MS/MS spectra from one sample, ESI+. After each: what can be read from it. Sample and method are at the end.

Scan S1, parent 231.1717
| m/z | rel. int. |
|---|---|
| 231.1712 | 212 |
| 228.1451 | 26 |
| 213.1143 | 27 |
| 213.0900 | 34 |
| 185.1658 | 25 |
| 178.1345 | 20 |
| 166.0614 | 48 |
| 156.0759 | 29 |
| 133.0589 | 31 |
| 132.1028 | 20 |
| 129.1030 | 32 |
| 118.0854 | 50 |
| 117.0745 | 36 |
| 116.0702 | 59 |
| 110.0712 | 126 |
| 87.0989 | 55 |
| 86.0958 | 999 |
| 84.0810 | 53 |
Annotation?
Likely formula C11H22N2O3 ([M+H]+, ion C11H23N2O3+). (p = 0.83). RT = 0.6 min.
Peak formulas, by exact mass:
m/z 84.0810 C5H10N+ loss of C6H13NO3
m/z 86.0958 C5H12N+ loss of C6H11NO3
m/z 116.0702 C5H10NO2+ loss of C6H13NO
m/z 118.0854 C5H12NO2+ loss of C6H11NO
m/z 231.1712 C11H23N2O3+ precursor

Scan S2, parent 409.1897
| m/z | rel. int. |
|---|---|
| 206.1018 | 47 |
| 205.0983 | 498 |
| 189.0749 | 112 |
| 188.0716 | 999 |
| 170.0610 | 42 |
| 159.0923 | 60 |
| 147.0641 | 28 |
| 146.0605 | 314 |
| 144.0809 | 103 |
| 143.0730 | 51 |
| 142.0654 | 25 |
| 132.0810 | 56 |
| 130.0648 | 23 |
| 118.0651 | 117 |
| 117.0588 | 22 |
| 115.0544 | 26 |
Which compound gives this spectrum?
Composition C22H25N4O4+; not identified further. (p = 0.99). RT = 0.7 min.
Peak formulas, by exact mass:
m/z 118.0651 C8H8N+
m/z 132.0810 C9H10N+
m/z 144.0809 C10H10N+
m/z 146.0605 C9H8NO+
m/z 159.0923 C10H11N2+
m/z 170.0610 C11H8NO+
m/z 188.0716 C11H10NO2+
m/z 205.0983 C11H13N2O2+
Chance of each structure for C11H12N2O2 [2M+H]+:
Tryptophan, NC(Cc1c[nH]c2ccccc12)C(=O)O, p=0.30
none of these, p=0.70

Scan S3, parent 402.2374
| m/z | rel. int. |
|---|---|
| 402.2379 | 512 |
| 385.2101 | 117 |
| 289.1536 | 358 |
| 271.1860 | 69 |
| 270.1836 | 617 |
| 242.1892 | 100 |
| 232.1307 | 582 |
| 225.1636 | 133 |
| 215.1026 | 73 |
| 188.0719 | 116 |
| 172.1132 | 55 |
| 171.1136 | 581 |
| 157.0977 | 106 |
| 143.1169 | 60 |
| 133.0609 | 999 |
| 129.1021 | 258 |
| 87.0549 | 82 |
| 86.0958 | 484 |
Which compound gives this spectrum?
Likely formula C17H31N5O6 ([M+H]+, ion C17H32N5O6+). (p = 1.00). RT = 0.7 min.
Peak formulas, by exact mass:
m/z 86.0958 C5H12N+
m/z 87.0549 C3H7N2O+
m/z 129.1021 C6H13N2O+
m/z 133.0609 C4H9N2O3+
m/z 143.1169 C7H15N2O+
m/z 157.0977 C7H13N2O2+
m/z 171.1136 C8H15N2O2+
m/z 172.1132 C12H14N+
m/z 188.0719 C11H10NO2+
m/z 215.1026 C9H15N2O4+ loss of C8H17N3O2
m/z 289.1536 C16H21N2O3+ loss of CH11N3O3
m/z 385.2101 C17H29N4O6+ loss of NH3
m/z 402.2379 C17H32N5O6+ precursor
Chance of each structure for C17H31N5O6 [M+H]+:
CCC(C)C(N)C(=O)NCC(=O)NC(C(=O)NC(CC(N)=O)C(=O)O)C(C)C (in silico), p=0.07
CC(C)CC(N)C(=O)NCC(=O)NC(C(=O)NC(CC(N)=O)C(=O)O)C(C)C (in silico), p=0.05
none of these, p=0.88

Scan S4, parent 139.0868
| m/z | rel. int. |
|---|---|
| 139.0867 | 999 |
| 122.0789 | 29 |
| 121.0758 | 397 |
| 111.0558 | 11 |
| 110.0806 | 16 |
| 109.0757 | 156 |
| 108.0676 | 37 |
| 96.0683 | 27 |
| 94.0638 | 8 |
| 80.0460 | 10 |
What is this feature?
Likely formula C7H10N2O ([M+H]+, ion C7H11N2O+). (p = 0.93). RT = 0.7 min.
Peak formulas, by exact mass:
m/z 109.0757 C6H9N2+ loss of CH2O
m/z 121.0758 C7H9N2+ loss of H2O
m/z 139.0867 C7H11N2O+ precursor
Chance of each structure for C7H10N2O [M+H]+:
2-(3-methylpyrazin-2-yl)ethanol, Cc1nccnc1CCO, p=0.24
2-(6-methylpyrazin-2-yl)ethanol, Cc1cncc(CCO)n1, p=0.21
2-(5-methylpyrazin-2-yl)ethanol, Cc1cnc(CCO)cn1, p=0.05
3-(2-methyl-1H-imidazol-5-yl)prop-2-en-1-ol, Cc1ncc(C=CCO)[nH]1, p=0.03
none of these, p=0.47

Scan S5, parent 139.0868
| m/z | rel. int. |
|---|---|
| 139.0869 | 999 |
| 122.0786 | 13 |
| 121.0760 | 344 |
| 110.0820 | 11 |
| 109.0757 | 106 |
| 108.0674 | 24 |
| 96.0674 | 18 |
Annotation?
Likely formula C7H10N2O ([M+H]+, ion C7H11N2O+). (p = 0.93). RT = 0.7 min.
Peak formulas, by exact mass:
m/z 109.0757 C6H9N2+ loss of CH2O
m/z 121.0760 C7H9N2+ loss of H2O
m/z 139.0869 C7H11N2O+ precursor
Chance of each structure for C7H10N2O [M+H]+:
2-(3-methylpyrazin-2-yl)ethanol, Cc1nccnc1CCO, p=0.24
2-(6-methylpyrazin-2-yl)ethanol, Cc1cncc(CCO)n1, p=0.21
2-(5-methylpyrazin-2-yl)ethanol, Cc1cnc(CCO)cn1, p=0.05
3-(2-methyl-1H-imidazol-5-yl)prop-2-en-1-ol, Cc1ncc(C=CCO)[nH]1, p=0.03
none of these, p=0.47

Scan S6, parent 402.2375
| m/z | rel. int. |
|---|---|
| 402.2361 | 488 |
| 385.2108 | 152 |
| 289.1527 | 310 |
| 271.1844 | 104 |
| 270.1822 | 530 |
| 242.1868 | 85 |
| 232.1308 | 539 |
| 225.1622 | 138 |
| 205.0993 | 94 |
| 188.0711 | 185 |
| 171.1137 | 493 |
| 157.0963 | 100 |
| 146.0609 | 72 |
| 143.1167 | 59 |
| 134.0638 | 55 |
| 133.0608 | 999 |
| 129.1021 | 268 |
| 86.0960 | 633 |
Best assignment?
Likely formula C17H31N5O6 ([M+H]+, ion C17H32N5O6+). Class: Polypeptides. (p = 1.00). RT = 0.8 min.
Peak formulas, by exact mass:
m/z 86.0960 C5H12N+
m/z 129.1021 C6H13N2O+
m/z 133.0608 C4H9N2O3+
m/z 143.1167 C7H15N2O+
m/z 146.0609 C9H8NO+
m/z 157.0963 C7H13N2O2+
m/z 171.1137 C8H15N2O2+
m/z 188.0711 C11H10NO2+
m/z 242.1868 C12H24N3O2+ loss of C5H8N2O4
m/z 270.1822 C13H24N3O3+ loss of C4H8N2O3
m/z 385.2108 C17H29N4O6+ loss of NH3
m/z 402.2361 C17H32N5O6+ precursor
Chance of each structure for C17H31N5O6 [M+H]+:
CCC(C)C(N)C(=O)NCC(=O)NC(C(=O)NC(CC(N)=O)C(=O)O)C(C)C (in silico), p=0.07
CC(C)CC(N)C(=O)NCC(=O)NC(C(=O)NC(CC(N)=O)C(=O)O)C(C)C (in silico), p=0.05
none of these, p=0.88

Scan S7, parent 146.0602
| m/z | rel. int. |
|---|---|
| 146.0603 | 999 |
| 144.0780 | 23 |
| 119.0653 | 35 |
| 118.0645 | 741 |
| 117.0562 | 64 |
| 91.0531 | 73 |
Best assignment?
Composition C9H8NO+; not identified further. (p = 1.00). RT = 0.8 min.
Peak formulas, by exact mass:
m/z 91.0531 C7H7+ loss of C2HNO
m/z 118.0645 C8H8N+ loss of CO
m/z 146.0603 C9H8NO+ precursor

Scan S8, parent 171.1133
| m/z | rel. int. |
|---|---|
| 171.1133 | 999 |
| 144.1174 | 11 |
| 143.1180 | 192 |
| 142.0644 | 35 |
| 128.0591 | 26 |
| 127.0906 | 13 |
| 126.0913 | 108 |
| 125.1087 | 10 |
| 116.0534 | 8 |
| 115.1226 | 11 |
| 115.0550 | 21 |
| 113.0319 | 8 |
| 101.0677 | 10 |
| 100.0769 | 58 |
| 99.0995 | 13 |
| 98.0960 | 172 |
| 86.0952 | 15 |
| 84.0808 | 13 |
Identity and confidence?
Likely formula C8H14N2O2 ([M+H]+, ion C8H15N2O2+). (p = 0.95). RT = 0.8 min.
Peak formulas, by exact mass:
m/z 84.0808 C5H10N+ loss of C3H5NO2
m/z 86.0952 C5H12N+ loss of C3H3NO2
m/z 98.0960 C6H12N+ loss of C2H3NO2
m/z 100.0769 C5H10NO+ loss of C3H5NO
m/z 115.1226 C6H15N2+ loss of C2O2
m/z 126.0913 C7H12NO+ loss of CH3NO
m/z 143.1180 C7H15N2O+ loss of CO
m/z 171.1133 C8H15N2O2+ precursor
Chance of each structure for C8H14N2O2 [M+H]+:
2-methyl-5-propan-2-yl-2,5-dihydropyrazine-3,6-diol, CC1N=C(O)C(C(C)C)N=C1O, p=0.36
3-(2-methylpropyl)piperazine-2,5-dione, CC(C)CC1NC(=O)CNC1=O, p=0.04
none of these, p=0.60

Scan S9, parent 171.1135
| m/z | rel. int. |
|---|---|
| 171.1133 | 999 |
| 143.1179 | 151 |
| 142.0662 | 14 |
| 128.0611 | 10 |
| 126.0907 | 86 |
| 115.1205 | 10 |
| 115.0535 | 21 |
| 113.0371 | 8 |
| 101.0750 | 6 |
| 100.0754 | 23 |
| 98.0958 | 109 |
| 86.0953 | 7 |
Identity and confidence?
Likely formula C8H14N2O2 ([M+H]+, ion C8H15N2O2+). Class: Carboxylic acids and derivatives. (p = 0.96). RT = 0.8 min.
Peak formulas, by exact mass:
m/z 86.0953 C5H12N+ loss of C3H3NO2
m/z 98.0958 C6H12N+ loss of C2H3NO2
m/z 100.0754 C5H10NO+ loss of C3H5NO
m/z 126.0907 C7H12NO+ loss of CH3NO
m/z 143.1179 C7H15N2O+ loss of CO
m/z 171.1133 C8H15N2O2+ precursor
Chance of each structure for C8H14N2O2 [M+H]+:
2-methyl-5-propan-2-yl-2,5-dihydropyrazine-3,6-diol, CC1N=C(O)C(C(C)C)N=C1O, p=0.36
3-(2-methylpropyl)piperazine-2,5-dione, CC(C)CC1NC(=O)CNC1=O, p=0.04
none of these, p=0.60

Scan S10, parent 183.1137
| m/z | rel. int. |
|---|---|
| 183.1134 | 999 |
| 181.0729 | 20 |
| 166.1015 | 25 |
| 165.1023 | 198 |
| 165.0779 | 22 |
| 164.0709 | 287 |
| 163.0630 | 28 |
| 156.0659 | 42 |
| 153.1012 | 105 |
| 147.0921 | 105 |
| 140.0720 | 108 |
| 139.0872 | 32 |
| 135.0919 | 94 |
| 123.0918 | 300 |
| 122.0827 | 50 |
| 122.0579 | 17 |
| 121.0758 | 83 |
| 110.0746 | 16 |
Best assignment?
Composition C9H15N2O2+; not identified further. Class: Diazines. (p = 0.99). RT = 0.8 min.
Peak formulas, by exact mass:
m/z 121.0758 C7H9N2+ loss of C2H6O2
m/z 123.0918 C7H11N2+ loss of C2H4O2
m/z 135.0919 C8H11N2+ loss of CH4O2
m/z 139.0872 C7H11N2O+ loss of C2H4O
m/z 147.0921 C9H11N2+ loss of 2 H2O
m/z 153.1012 C8H13N2O+ loss of CH2O
m/z 165.1023 C9H13N2O+ loss of H2O
m/z 183.1134 C9H15N2O2+ precursor

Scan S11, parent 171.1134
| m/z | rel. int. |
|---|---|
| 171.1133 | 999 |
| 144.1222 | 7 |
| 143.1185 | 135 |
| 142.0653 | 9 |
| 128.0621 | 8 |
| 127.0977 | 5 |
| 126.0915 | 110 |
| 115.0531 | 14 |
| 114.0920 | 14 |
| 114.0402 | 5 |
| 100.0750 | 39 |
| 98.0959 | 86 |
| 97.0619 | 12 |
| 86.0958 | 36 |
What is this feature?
Likely formula C8H14N2O2 ([M+H]+, ion C8H15N2O2+). (p = 0.96). RT = 0.8 min.
Peak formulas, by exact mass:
m/z 86.0958 C5H12N+ loss of C3H3NO2
m/z 98.0959 C6H12N+ loss of C2H3NO2
m/z 100.0750 C5H10NO+ loss of C3H5NO
m/z 114.0920 C6H12NO+ loss of C2H3NO
m/z 126.0915 C7H12NO+ loss of CH3NO
m/z 143.1185 C7H15N2O+ loss of CO
m/z 171.1133 C8H15N2O2+ precursor
Chance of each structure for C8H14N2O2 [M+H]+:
2-methyl-5-propan-2-yl-2,5-dihydropyrazine-3,6-diol, CC1N=C(O)C(C(C)C)N=C1O, p=0.36
3-(2-methylpropyl)piperazine-2,5-dione, CC(C)CC1NC(=O)CNC1=O, p=0.04
none of these, p=0.60

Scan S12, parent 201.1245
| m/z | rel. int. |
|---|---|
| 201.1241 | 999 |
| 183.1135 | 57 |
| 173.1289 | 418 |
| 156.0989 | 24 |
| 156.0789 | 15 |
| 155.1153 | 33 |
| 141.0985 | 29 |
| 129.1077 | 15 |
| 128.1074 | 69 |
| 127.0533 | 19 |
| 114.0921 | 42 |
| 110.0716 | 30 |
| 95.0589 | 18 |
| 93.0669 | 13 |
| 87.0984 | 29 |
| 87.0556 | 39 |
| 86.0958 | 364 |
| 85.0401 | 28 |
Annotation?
Likely formula C9H16N2O3 ([M+H]+, ion C9H17N2O3+). (p = 0.93). RT = 0.8 min.
Peak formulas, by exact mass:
m/z 85.0401 C3H5N2O+ loss of C6H12O2
m/z 86.0958 C5H12N+ loss of C4H5NO3
m/z 87.0556 C3H7N2O+ loss of C6H10O2
m/z 95.0589 C5H7N2+ loss of C4H10O3
m/z 114.0921 C6H12NO+ loss of C3H5NO2
m/z 128.1074 C7H14NO+ loss of C2H3NO2
m/z 173.1289 C8H17N2O2+ loss of CO
m/z 183.1135 C9H15N2O2+ loss of H2O
m/z 201.1241 C9H17N2O3+ precursor
Chance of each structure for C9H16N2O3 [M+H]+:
CC(C)CC1N=C(O)C(CO)N=C1O, p=0.30
Cyclo-(Ile-Ser), CCC(C)C1NC(=O)C(CO)NC1=O, p=0.26
none of these, p=0.44

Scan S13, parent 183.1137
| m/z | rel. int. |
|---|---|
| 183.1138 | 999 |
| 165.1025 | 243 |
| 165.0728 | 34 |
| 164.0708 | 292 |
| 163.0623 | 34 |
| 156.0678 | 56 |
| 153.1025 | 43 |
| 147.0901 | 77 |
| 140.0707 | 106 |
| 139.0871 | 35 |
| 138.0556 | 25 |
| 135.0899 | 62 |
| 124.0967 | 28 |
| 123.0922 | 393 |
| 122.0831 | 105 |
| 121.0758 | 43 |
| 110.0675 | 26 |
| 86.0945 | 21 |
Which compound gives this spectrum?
Composition C9H15N2O2+; not identified further. (p = 0.99). RT = 0.8 min.
Peak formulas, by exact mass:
m/z 86.0945 C5H12N+ loss of C4H3NO2
m/z 121.0758 C7H9N2+ loss of C2H6O2
m/z 123.0922 C7H11N2+ loss of C2H4O2
m/z 135.0899 C8H11N2+ loss of CH4O2
m/z 138.0556 C7H8NO2+ loss of C2H7N
m/z 139.0871 C7H11N2O+ loss of C2H4O
m/z 140.0707 C7H10NO2+ loss of C2H5N
m/z 147.0901 C9H11N2+ loss of 2 H2O
m/z 153.1025 C8H13N2O+ loss of CH2O
m/z 165.1025 C9H13N2O+ loss of H2O
m/z 183.1138 C9H15N2O2+ precursor

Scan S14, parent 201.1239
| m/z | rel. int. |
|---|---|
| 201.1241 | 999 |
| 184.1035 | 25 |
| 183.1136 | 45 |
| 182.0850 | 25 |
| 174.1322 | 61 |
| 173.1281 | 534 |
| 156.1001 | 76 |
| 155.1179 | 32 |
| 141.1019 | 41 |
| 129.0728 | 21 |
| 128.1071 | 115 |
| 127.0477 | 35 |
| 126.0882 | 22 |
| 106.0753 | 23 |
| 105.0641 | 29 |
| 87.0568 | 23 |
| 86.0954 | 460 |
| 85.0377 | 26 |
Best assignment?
Likely formula C9H16N2O3 ([M+H]+, ion C9H17N2O3+). (p = 0.93). RT = 0.8 min.
Peak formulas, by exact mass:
m/z 86.0954 C5H12N+ loss of C4H5NO3
m/z 105.0641 C3H9N2O2+ loss of C6H8O
m/z 128.1071 C7H14NO+ loss of C2H3NO2
m/z 141.1019 C7H13N2O+ loss of C2H4O2
m/z 155.1179 C8H15N2O+ loss of CH2O2
m/z 156.1001 C8H14NO2+ loss of CH3NO
m/z 173.1281 C8H17N2O2+ loss of CO
m/z 183.1136 C9H15N2O2+ loss of H2O
m/z 201.1241 C9H17N2O3+ precursor
Chance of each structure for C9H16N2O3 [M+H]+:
CC(C)CC1N=C(O)C(CO)N=C1O, p=0.30
Cyclo-(Ile-Ser), CCC(C)C1NC(=O)C(CO)NC1=O, p=0.26
none of these, p=0.44

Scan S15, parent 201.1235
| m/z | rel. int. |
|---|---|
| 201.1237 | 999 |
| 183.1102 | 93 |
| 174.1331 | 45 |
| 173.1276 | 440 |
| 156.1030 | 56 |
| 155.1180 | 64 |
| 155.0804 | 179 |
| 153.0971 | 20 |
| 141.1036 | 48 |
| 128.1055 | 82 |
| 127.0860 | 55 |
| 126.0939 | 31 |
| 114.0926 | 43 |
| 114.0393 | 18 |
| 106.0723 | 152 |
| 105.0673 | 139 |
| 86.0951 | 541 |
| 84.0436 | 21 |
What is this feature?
Likely formula C9H16N2O3 ([M+H]+, ion C9H17N2O3+). (p = 0.94). RT = 0.9 min.
Peak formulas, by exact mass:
m/z 86.0951 C5H12N+ loss of C4H5NO3
m/z 114.0926 C6H12NO+ loss of C3H5NO2
m/z 127.0860 C6H11N2O+ loss of C3H6O2
m/z 128.1055 C7H14NO+ loss of C2H3NO2
m/z 155.0804 C7H11N2O2+ loss of C2H6O
m/z 155.1180 C8H15N2O+ loss of CH2O2
m/z 156.1030 C8H14NO2+ loss of CH3NO
m/z 173.1276 C8H17N2O2+ loss of CO
m/z 201.1237 C9H17N2O3+ precursor
Chance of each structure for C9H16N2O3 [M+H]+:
CC(C)CC1N=C(O)C(CO)N=C1O, p=0.32
Cyclo-(Ile-Ser), CCC(C)C1NC(=O)C(CO)NC1=O, p=0.15
1,3-diethyl-6-(hydroxymethyl)piperazine-2,5-dione, CCC1NC(=O)C(CO)N(CC)C1=O, p=0.06
none of these, p=0.47

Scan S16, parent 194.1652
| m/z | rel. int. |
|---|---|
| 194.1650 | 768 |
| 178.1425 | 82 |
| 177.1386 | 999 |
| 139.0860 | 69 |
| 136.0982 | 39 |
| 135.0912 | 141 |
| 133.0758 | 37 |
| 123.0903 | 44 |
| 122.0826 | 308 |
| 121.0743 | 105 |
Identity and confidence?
Likely formula C11H19N3 ([M+H]+, ion C11H20N3+). (p = 0.89). RT = 1.0 min.
Peak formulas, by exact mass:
m/z 121.0743 C7H9N2+ loss of C4H11N
m/z 123.0903 C7H11N2+ loss of C4H9N
m/z 135.0912 C8H11N2+ loss of C3H9N
m/z 177.1386 C11H17N2+ loss of NH3
m/z 194.1650 C11H20N3+ precursor

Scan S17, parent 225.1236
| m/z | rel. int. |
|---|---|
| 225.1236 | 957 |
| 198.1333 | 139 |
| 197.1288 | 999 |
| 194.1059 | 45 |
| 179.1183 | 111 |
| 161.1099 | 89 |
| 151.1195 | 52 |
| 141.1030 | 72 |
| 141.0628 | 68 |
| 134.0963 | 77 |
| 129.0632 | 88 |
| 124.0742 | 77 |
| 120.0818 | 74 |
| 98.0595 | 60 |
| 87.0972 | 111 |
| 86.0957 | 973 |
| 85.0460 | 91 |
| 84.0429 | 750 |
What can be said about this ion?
Composition C11H17N2O3+; not identified further. (p = 1.00). RT = 1.1 min.
Peak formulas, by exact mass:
m/z 84.0429 C4H6NO+ loss of C7H11NO2
m/z 86.0957 C5H12N+ loss of C6H5NO3
m/z 98.0595 C5H8NO+ loss of C6H9NO2
m/z 120.0818 C8H10N+ loss of C3H7NO3
m/z 124.0742 C7H10NO+ loss of C4H7NO2
m/z 134.0963 C9H12N+ loss of C2H5NO3
m/z 141.1030 C7H13N2O+ loss of C4H4O2
m/z 179.1183 C10H15N2O+ loss of CH2O2
m/z 197.1288 C10H17N2O2+ loss of CO
m/z 225.1236 C11H17N2O3+ precursor

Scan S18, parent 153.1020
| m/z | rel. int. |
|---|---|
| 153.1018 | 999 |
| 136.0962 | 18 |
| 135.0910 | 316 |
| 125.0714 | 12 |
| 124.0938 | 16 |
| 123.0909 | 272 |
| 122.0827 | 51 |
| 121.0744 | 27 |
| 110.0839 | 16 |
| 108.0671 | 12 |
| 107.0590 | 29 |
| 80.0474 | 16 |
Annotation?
Likely formula C8H12N2O ([M+H]+, ion C8H13N2O+). (p = 0.97). RT = 1.1 min.
Peak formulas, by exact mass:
m/z 107.0590 C6H7N2+ loss of C2H6O
m/z 121.0744 C7H9N2+ loss of CH4O
m/z 123.0909 C7H11N2+ loss of CH2O
m/z 135.0910 C8H11N2+ loss of H2O
m/z 153.1018 C8H13N2O+ precursor
Chance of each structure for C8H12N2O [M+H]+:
2-(3,6-dimethylpyrazin-2-yl)ethanol, Cc1cnc(C)c(CCO)n1, p=0.30
2-(5,6-dimethylpyrazin-2-yl)ethanol, Cc1ncc(CCO)nc1C, p=0.07
Cc1cnc(CCO)c(C)n1 (in silico), p=0.06
none of these, p=0.57

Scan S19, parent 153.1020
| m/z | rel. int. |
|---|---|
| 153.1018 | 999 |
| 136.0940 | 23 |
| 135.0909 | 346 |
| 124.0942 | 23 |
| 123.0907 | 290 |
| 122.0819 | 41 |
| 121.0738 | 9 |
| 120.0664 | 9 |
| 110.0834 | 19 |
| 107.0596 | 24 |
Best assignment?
Likely formula C8H12N2O ([M+H]+, ion C8H13N2O+). (p = 0.97). RT = 1.1 min.
Peak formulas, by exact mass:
m/z 107.0596 C6H7N2+ loss of C2H6O
m/z 123.0907 C7H11N2+ loss of CH2O
m/z 135.0909 C8H11N2+ loss of H2O
m/z 153.1018 C8H13N2O+ precursor
Chance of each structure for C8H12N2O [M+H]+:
2-(3,6-dimethylpyrazin-2-yl)ethanol, Cc1cnc(C)c(CCO)n1, p=0.30
2-(5,6-dimethylpyrazin-2-yl)ethanol, Cc1ncc(CCO)nc1C, p=0.07
Cc1cnc(CCO)c(C)n1 (in silico), p=0.06
none of these, p=0.57

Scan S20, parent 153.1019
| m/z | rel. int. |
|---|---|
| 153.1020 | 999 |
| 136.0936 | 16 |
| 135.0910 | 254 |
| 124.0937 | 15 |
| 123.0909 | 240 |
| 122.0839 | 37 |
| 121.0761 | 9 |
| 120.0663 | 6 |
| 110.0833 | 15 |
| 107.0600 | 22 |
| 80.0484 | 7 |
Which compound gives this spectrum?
Likely formula C8H12N2O ([M+H]+, ion C8H13N2O+). (p = 0.97). RT = 1.1 min.
Peak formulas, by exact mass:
m/z 107.0600 C6H7N2+ loss of C2H6O
m/z 123.0909 C7H11N2+ loss of CH2O
m/z 135.0910 C8H11N2+ loss of H2O
m/z 153.1020 C8H13N2O+ precursor
Chance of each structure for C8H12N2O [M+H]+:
2-(3,6-dimethylpyrazin-2-yl)ethanol, Cc1cnc(C)c(CCO)n1, p=0.30
2-(5,6-dimethylpyrazin-2-yl)ethanol, Cc1ncc(CCO)nc1C, p=0.07
Cc1cnc(CCO)c(C)n1 (in silico), p=0.06
none of these, p=0.57

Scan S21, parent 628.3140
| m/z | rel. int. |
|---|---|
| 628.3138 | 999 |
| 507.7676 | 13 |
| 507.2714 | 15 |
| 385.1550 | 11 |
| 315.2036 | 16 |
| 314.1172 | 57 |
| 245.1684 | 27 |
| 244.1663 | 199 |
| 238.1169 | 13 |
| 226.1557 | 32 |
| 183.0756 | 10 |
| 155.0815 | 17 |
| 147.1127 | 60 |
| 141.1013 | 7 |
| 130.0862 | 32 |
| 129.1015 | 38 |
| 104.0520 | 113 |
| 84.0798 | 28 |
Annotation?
Likely formula C27H45N7O8S ([M+H]+, ion C27H46N7O8S+). (p = 0.97). RT = 1.1 min.
Peak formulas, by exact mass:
m/z 84.0798 C5H10N+
m/z 104.0520 C4H10NS+
m/z 129.1015 C6H13N2O+
m/z 130.0862 C6H12NO2+
m/z 147.1127 C6H15N2O2+
m/z 155.0815 C7H11N2O2+
m/z 183.0756 C8H11N2O3+
m/z 226.1557 C11H20N3O2+
m/z 238.1169 C11H16N3O3+
m/z 244.1663 C11H22N3O3+
m/z 385.1550 C16H25N4O5S+
m/z 628.3138 C27H46N7O8S+ precursor
Chance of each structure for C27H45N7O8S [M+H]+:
CSCCC(NC(=O)C(C)NC(=O)C1CCC(=O)N1)C(=O)NC(C)C(=O)N1CCCC1C(=O)NC(CCCCN)C(=O)O (in silico), p=0.20
none of these, p=0.80

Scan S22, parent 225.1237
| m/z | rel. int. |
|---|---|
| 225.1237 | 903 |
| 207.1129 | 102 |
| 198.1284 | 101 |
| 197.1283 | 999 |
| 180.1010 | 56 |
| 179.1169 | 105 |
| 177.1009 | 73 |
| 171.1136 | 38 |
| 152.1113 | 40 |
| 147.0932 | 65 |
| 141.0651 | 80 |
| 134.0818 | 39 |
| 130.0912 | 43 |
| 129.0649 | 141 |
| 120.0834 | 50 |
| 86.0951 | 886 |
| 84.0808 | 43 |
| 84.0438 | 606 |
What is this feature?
Composition C11H17N2O3+; not identified further. (p = 1.00). RT = 1.1 min.
Peak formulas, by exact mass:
m/z 84.0438 C4H6NO+ loss of C7H11NO2
m/z 84.0808 C5H10N+ loss of C6H7NO3
m/z 86.0951 C5H12N+ loss of C6H5NO3
m/z 129.0649 C5H9N2O2+ loss of C6H8O
m/z 141.0651 C6H9N2O2+ loss of C5H8O
m/z 177.1009 C10H13N2O+ loss of CH4O2
m/z 179.1169 C10H15N2O+ loss of CH2O2
m/z 180.1010 C10H14NO2+ loss of CH3NO
m/z 197.1283 C10H17N2O2+ loss of CO
m/z 207.1129 C11H15N2O2+ loss of H2O
m/z 225.1237 C11H17N2O3+ precursor

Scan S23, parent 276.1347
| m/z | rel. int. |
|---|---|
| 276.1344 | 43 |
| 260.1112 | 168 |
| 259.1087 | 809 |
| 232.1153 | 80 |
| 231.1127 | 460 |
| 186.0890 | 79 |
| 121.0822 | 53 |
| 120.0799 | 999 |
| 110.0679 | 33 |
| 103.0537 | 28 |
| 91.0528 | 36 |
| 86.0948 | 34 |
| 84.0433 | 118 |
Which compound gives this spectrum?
Composition C14H18N3O3+; not identified further. (p = 1.00). RT = 1.1 min.
Peak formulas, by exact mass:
m/z 84.0433 C4H6NO+ loss of C10H12N2O2
m/z 120.0799 C8H10N+ loss of C6H8N2O3
m/z 186.0890 C12H12NO+ loss of C2H6N2O2
m/z 231.1127 C13H15N2O2+ loss of CH3NO
m/z 259.1087 C14H15N2O3+ loss of NH3
m/z 276.1344 C14H18N3O3+ precursor
Chance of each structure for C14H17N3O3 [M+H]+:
Cyclo(S-Phe-S-Gln), NC(=O)CCC1NC(=O)C(Cc2ccccc2)NC1=O, p=0.30
none of these, p=0.70

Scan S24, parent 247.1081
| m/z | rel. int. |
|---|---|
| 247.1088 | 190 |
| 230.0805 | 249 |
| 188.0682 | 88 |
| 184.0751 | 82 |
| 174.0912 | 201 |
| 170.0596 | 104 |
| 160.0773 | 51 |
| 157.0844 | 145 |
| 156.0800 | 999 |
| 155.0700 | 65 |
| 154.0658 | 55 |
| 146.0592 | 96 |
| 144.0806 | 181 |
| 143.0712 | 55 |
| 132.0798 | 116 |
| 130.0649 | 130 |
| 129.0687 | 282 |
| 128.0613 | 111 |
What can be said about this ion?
Composition C13H15N2O3+; not identified further. (p = 1.00). RT = 1.2 min.
Peak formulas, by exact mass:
m/z 129.0687 C10H9+ loss of C3H6N2O3
m/z 130.0649 C9H8N+ loss of C4H7NO3
m/z 132.0798 C9H10N+ loss of C4H5NO3
m/z 143.0712 C7H11O3+ loss of C6H4N2
m/z 144.0806 C10H10N+ loss of C3H5NO3
m/z 146.0592 C9H8NO+ loss of C4H7NO2
m/z 154.0658 C11H8N+ loss of C2H7NO3
m/z 155.0700 C8H11O3+ loss of C5H4N2
m/z 156.0800 C11H10N+ loss of C2H5NO3
m/z 170.0596 C11H8NO+ loss of C2H7NO2
m/z 174.0912 C11H12NO+ loss of C2H3NO2
m/z 184.0751 C12H10NO+ loss of CH5NO2
m/z 188.0682 C11H10NO2+ loss of C2H5NO
m/z 230.0805 C13H12NO3+ loss of NH3
m/z 247.1088 C13H15N2O3+ precursor

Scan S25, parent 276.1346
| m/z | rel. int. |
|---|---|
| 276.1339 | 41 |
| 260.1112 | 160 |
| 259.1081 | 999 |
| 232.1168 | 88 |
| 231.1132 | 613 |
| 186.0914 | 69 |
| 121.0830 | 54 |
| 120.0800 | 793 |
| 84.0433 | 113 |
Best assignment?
Composition C14H18N3O3+; not identified further. (p = 1.00). RT = 1.2 min.
Peak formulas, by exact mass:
m/z 84.0433 C4H6NO+ loss of C10H12N2O2
m/z 120.0800 C8H10N+ loss of C6H8N2O3
m/z 186.0914 C12H12NO+ loss of C2H6N2O2
m/z 231.1132 C13H15N2O2+ loss of CH3NO
m/z 259.1081 C14H15N2O3+ loss of NH3
m/z 276.1339 C14H18N3O3+ precursor
Chance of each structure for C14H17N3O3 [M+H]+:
Cyclo(S-Phe-S-Gln), NC(=O)CCC1NC(=O)C(Cc2ccccc2)NC1=O, p=0.30
none of these, p=0.70

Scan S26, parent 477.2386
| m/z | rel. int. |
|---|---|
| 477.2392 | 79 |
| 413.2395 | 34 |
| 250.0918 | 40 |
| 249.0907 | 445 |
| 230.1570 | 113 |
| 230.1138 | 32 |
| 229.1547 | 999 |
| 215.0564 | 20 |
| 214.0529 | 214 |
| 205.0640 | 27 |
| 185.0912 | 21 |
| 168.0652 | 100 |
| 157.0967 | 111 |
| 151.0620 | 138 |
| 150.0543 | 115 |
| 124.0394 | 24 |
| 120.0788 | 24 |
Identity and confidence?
Likely formula C20H36N4O7S ([M+H]+, ion C20H37N4O7S+). (p = 0.92). RT = 1.2 min.
Peak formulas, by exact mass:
m/z 150.0543 C8H8NO2+
m/z 151.0620 C6H7N4O+
m/z 157.0967 C7H13N2O2+
m/z 168.0652 C8H10NO3+
m/z 214.0529 C9H12NO3S+
m/z 229.1547 C11H21N2O3+
m/z 477.2392 C20H37N4O7S+ precursor
Chance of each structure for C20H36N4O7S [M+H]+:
CCC(C)C(NC(=O)C1CCCN1C(=O)C(CCS(C)=O)NC(=O)C(N)C(C)O)C(=O)O (in silico), p=0.08
CC(C)CC(NC(=O)C1CCCN1C(=O)C(CCS(C)=O)NC(=O)C(N)C(C)O)C(=O)O (in silico), p=0.03
none of these, p=0.89

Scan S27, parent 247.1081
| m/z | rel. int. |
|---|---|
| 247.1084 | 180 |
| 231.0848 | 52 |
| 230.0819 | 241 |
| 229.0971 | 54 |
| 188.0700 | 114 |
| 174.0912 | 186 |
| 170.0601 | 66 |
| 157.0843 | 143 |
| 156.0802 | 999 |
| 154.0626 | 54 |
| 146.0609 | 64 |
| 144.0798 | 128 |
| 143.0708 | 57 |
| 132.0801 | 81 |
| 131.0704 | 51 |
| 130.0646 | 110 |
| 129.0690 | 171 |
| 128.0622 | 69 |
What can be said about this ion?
Composition C13H15N2O3+; not identified further. (p = 1.00). RT = 1.2 min.
Peak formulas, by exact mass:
m/z 129.0690 C10H9+ loss of C3H6N2O3
m/z 130.0646 C9H8N+ loss of C4H7NO3
m/z 132.0801 C9H10N+ loss of C4H5NO3
m/z 143.0708 C7H11O3+ loss of C6H4N2
m/z 144.0798 C10H10N+ loss of C3H5NO3
m/z 146.0609 C9H8NO+ loss of C4H7NO2
m/z 156.0802 C11H10N+ loss of C2H5NO3
m/z 170.0601 C11H8NO+ loss of C2H7NO2
m/z 174.0912 C11H12NO+ loss of C2H3NO2
m/z 188.0700 C11H10NO2+ loss of C2H5NO
m/z 229.0971 C13H13N2O2+ loss of H2O
m/z 230.0819 C13H12NO3+ loss of NH3
m/z 247.1084 C13H15N2O3+ precursor

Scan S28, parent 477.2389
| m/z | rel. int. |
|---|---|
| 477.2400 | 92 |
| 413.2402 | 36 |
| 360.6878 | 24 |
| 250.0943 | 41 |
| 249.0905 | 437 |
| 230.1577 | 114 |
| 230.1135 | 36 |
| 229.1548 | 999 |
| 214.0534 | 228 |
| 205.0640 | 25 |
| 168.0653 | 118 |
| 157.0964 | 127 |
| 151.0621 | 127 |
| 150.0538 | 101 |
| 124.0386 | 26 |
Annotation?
Likely formula C20H36N4O7S ([M+H]+, ion C20H37N4O7S+). Class: Polypeptides. (p = 0.92). RT = 1.2 min.
Peak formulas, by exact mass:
m/z 150.0538 C8H8NO2+
m/z 151.0621 C6H7N4O+
m/z 157.0964 C7H13N2O2+
m/z 168.0653 C8H10NO3+
m/z 214.0534 C9H12NO3S+
m/z 229.1548 C11H21N2O3+
m/z 477.2400 C20H37N4O7S+ precursor
Chance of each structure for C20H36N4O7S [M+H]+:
CCC(C)C(NC(=O)C1CCCN1C(=O)C(CCS(C)=O)NC(=O)C(N)C(C)O)C(=O)O (in silico), p=0.08
CC(C)CC(NC(=O)C1CCCN1C(=O)C(CCS(C)=O)NC(=O)C(N)C(C)O)C(=O)O (in silico), p=0.03
none of these, p=0.89

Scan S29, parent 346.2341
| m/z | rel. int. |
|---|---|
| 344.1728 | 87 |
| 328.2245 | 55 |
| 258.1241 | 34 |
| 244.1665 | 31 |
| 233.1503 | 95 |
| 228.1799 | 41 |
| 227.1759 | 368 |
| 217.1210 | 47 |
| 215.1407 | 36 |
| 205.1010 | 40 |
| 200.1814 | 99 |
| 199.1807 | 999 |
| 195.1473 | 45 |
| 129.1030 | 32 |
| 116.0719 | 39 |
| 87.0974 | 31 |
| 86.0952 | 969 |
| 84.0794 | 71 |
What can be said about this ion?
Likely formula C16H31N3O5 ([M+H]+, ion C16H32N3O5+). Class: Polypeptides. (p = 0.96). RT = 1.2 min.
Peak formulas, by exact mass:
m/z 84.0794 C5H10N+
m/z 86.0952 C5H12N+
m/z 195.1473 C11H19N2O+ loss of C5H13NO4
m/z 199.1807 C11H23N2O+ loss of C5H9NO4
m/z 217.1210 C14H17O2+ loss of C2H15N3O3
m/z 227.1759 C12H23N2O2+ loss of C4H9NO3
m/z 233.1503 C10H21N2O4+ loss of C6H11NO
m/z 328.2245 C16H30N3O4+ loss of H2O

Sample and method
Species: Escherichia coli
Instrument: maXis 4G
Sample: material: culture supernatant; medium: tryptic soy broth; extract: solid-phase extraction, methanol eluate
Data set: AMG Bloom Attack
Keywords: bacteria, cultures, bloom
